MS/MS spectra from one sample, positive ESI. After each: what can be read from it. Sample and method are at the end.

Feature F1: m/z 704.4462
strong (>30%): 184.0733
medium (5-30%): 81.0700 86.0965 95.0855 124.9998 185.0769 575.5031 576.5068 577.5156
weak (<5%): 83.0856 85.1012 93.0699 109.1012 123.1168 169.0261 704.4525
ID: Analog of PC 28:3;O3; mass difference -15.9949, -O. That gives C36H66NO10P ([M+H]+). The scaffold is a hypothesis. It comes off at 329 s.
Annotated peaks: 704.4525 = precursor; 184.0733 = C5H15NO4P+; 124.9998 = C2H6O4P+; 123.1168 = C9H15+; 109.1012 = C8H13+; 95.0855 = C7H11+; 93.0699 = C7H9+; 86.0965 = C5H12N+; 83.0856 = C6H11+; 81.0700 = C6H9+

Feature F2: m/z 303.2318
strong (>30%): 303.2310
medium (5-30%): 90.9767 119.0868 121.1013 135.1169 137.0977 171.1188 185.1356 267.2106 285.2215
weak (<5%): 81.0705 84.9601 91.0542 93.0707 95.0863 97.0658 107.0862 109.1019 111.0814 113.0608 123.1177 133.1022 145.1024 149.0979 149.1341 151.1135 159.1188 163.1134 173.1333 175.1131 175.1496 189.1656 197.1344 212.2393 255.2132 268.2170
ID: Composition C20H31O2+; not identified further. It comes off at 273 s.
Annotated peaks: 303.2310 = precursor; 285.2215 = C20H29O+ loss of H2O; 267.2106 = C20H27+ loss of 2 H2O; 173.1333 = C13H17+; 135.1169 = C10H15+; 123.1177 = C9H15+; 121.1013 = C9H13+; 111.0814 = C7H11O+; 109.1019 = C8H13+; 107.0862 = C8H11+; 97.0658 = C6H9O+; 95.0863 = C7H11+; 93.0707 = C7H9+; 91.0542 = C7H7+; 81.0705 = C6H9+

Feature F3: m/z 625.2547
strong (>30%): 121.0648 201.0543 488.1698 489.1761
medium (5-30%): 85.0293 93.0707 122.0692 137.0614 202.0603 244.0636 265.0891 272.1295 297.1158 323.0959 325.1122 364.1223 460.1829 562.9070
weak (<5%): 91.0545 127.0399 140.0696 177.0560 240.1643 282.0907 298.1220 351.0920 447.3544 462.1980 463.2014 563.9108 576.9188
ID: C36H37N2O8+; most likely C36H36N2O8 as [M+H]+. No structure assigned. It comes off at 210 s.
Candidates for C36H36N2O8 [M+H]+, with the chance of each: Cannabisin D, COc1cc(C2c3cc(O)c(OC)cc3C=C(C(=O)NCCc3ccc(O)cc3)C2C(=O)NCCc2ccc(O)cc2)ccc1O: 10%; Grossamide or its isomer, COc1cc(C2Oc3c(OC)cc(C=CC(=O)NCCc4ccc(O)cc4)cc3C2C(=O)NCCc2ccc(O)cc2)ccc1O: 9%; Heliotropamide, COc1cc(C=C2C(=O)N(CCc3ccc(O)cc3)C(c3ccc(O)c(OC)c3)C2C(=O)NCCc2ccc(O)cc2)ccc1O: 5%; COc1cc(C=C(C(=O)NCCc2ccc(O)cc2)C(=Cc2ccc(O)c(OC)c2)C(=O)NCCc2ccc(O)cc2)ccc1O: 5%; COc1cc(C2c3cc(O)c(OC)cc3C(=CC(=O)NCCc3ccc(O)cc3)C2C(=O)NCCc2ccc(O)cc2)ccc1O: 5%; other: 66%
Annotated peaks: 488.1698 = C28H26NO7+; 463.2014 = C30H27N2O3+; 297.1158 = C21H15NO+•; 201.0543 = C12H9O3+; 140.0696 = C7H10NO2+; 121.0648 = C8H9O+; 93.0707 = C7H9+; 91.0545 = C7H7+; 85.0293 = C4H5O2+

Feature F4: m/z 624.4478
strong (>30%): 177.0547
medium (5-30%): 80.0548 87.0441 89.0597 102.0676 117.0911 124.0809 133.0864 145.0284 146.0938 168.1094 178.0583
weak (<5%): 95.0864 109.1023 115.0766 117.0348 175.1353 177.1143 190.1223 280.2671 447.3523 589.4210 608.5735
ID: C35H62NO8+; most likely C35H58O8 as [M+NH4]+. No structure assigned. Class: Cinnamic acids and derivatives. It comes off at 356 s.
Candidates for C35H58O8 [M+NH4]+, with the chance of each: COc1cc(C=CC(=O)OCCCCCCCCCCCCCCCCCCCCCC(=O)OCC(O)CO)ccc1O (in silico): 16%; other: 84%
Annotated peaks: 177.0547 = C10H9O3+; 145.0284 = C9H5O2+; 117.0911 = C6H13O2+; 87.0441 = C4H7O2+

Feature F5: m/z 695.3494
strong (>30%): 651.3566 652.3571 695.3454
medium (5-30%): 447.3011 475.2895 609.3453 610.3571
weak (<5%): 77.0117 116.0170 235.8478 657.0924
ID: Not annotated. It comes off at 196 s.

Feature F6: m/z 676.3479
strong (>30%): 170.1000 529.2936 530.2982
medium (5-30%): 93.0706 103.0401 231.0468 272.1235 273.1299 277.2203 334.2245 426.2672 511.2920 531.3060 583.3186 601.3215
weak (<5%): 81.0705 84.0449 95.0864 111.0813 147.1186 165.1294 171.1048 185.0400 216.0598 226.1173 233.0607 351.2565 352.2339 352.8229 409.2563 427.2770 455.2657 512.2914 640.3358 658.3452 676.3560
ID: Unknown. It comes off at 229 s.

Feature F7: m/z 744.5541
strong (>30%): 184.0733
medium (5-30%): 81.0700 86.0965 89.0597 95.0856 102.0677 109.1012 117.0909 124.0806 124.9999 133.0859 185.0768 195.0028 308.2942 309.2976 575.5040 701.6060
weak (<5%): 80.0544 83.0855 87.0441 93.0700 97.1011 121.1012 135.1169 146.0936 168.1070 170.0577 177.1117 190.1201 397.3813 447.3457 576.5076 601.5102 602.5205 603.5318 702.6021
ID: Composition C41H79NO8P+; not identified further. Class: Glycerophospholipids. It comes off at 347 s.
Annotated peaks: 603.5318 = C39H71O4+; 575.5040 = C37H67O4+; 308.2942 = C20H38NO+; 184.0733 = C5H15NO4P+; 124.9999 = C2H6O4P+; 117.0909 = C6H13O2+; 109.1012 = C8H13+; 95.0856 = C7H11+; 87.0441 = C4H7O2+; 86.0965 = C5H12N+; 83.0855 = C6H11+; 81.0700 = C6H9+

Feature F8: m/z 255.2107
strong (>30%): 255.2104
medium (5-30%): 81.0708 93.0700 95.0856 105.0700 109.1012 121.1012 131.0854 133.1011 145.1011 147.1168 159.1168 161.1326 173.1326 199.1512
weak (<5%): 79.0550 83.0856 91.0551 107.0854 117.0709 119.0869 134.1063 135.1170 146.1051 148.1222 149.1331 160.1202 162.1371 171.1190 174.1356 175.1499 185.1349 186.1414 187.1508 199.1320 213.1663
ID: Composition C19H27+; not identified further. Class: Steroids and steroid derivatives. It comes off at 346 s.
Candidates for C19H30O2 [M+H-2H2O]+, with the chance of each: CC12C=CCC1C1C(O)CC3CC(O)CCC3(C)C1CC2: 10%; other: 90%
Annotated peaks: 255.2104 = precursor; 173.1326 = C13H17+ loss of C6H10; 161.1326 = C12H17+ loss of C7H10; 159.1168 = C12H15+ loss of C7H12; 149.1331 = C11H17+; 147.1168 = C11H15+; 145.1011 = C11H13+; 135.1170 = C10H15+; 133.1011 = C10H13+; 131.0854 = C10H11+; 121.1012 = C9H13+; 109.1012 = C8H13+; 107.0854 = C8H11+; 105.0700 = C8H9+; 95.0856 = C7H11+; 93.0700 = C7H9+; 91.0551 = C7H7+; 83.0856 = C6H11+; 81.0708 = C6H9+

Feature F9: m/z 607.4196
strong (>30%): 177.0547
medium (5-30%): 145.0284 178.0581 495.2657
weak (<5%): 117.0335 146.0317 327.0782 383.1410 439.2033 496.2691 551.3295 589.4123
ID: C35H59O8+; most likely C35H58O8 as [M+H]+. No structure assigned. Class: Cinnamic acids and derivatives. It comes off at 354 s.
Candidates for C35H58O8 [M+H]+, with the chance of each: COc1cc(C=CC(=O)OCCCCCCCCCCCCCCCCCCCCCC(=O)OCC(O)CO)ccc1O (in silico): 19%; other: 81%
Annotated peaks: 177.0547 = C10H9O3+; 145.0284 = C9H5O2+

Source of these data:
Organism or sample type: Zea mays with Bacillus subtilis
Mass spectrometer: Q-Exactive
Preparation in this study: Plant tissue dissected and extracted with methanol; untargeted LC-MS/MS on a Q-Exactive.
Treatment: Bacillus subtilis inoculation
Material: corn plant tissue
Extract: methanol
Data set: Corn-Bacillus Interaction V
Keywords: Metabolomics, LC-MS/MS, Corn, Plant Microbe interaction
